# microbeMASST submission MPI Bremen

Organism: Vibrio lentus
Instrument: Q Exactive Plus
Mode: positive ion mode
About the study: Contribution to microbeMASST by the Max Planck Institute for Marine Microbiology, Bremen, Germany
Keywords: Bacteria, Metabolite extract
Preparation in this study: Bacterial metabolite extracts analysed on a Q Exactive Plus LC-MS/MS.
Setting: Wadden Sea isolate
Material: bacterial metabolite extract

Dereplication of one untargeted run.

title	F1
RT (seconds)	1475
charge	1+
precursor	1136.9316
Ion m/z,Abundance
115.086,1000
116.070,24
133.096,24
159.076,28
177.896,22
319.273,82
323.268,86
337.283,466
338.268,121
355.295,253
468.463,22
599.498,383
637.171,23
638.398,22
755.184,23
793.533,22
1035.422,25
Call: No annotation.

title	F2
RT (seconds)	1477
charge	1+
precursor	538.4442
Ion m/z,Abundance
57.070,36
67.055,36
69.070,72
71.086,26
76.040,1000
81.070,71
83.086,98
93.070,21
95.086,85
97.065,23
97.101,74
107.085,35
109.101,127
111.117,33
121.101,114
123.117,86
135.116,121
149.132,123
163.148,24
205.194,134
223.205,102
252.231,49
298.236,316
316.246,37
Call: Ion formula C32H60NO5+; adduct and structure open.
Peak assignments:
m/z 298.236 C17H32NO3+
m/z 252.231 C16H30NO+
m/z 223.205 C15H27O+
m/z 205.194 C15H25+
m/z 149.132 C11H17+
m/z 135.116 C10H15+
m/z 123.117 C9H15+
m/z 121.101 C9H13+
m/z 109.101 C8H13+
m/z 97.101 C7H13+
m/z 95.086 C7H11+
m/z 83.086 C6H11+
m/z 81.070 C6H9+
m/z 76.040 C2H6NO2+
m/z 69.070 C5H9+

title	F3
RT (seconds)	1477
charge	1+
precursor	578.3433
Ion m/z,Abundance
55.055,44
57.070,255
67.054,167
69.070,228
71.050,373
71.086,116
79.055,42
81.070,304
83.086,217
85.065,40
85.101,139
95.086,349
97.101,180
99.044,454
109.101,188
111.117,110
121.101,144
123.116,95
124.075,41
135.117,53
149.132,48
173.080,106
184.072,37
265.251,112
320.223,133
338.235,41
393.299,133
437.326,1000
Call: Ion formula C28H53NO9P+; adduct and structure open. Likely class: Glycerophospholipids.
Peak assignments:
m/z 437.326 C26H45O5+
m/z 393.299 C24H41O4+
m/z 265.251 C18H33O+
m/z 173.080 C8H13O4+
m/z 149.132 C11H17+
m/z 135.117 C10H15+
m/z 124.075 C7H10NO+
m/z 123.116 C9H15+
m/z 121.101 C9H13+
m/z 111.117 C8H15+
m/z 109.101 C8H13+
m/z 99.044 C5H7O2+
m/z 97.101 C7H13+
m/z 95.086 C7H11+
m/z 85.101 C6H13+
m/z 83.086 C6H11+
m/z 81.070 C6H9+
m/z 79.055 C6H7+
m/z 71.086 C5H11+
m/z 71.050 C4H7O+
m/z 69.070 C5H9+
m/z 67.054 C5H7+
m/z 57.070 C4H9+
m/z 55.055 C4H7+
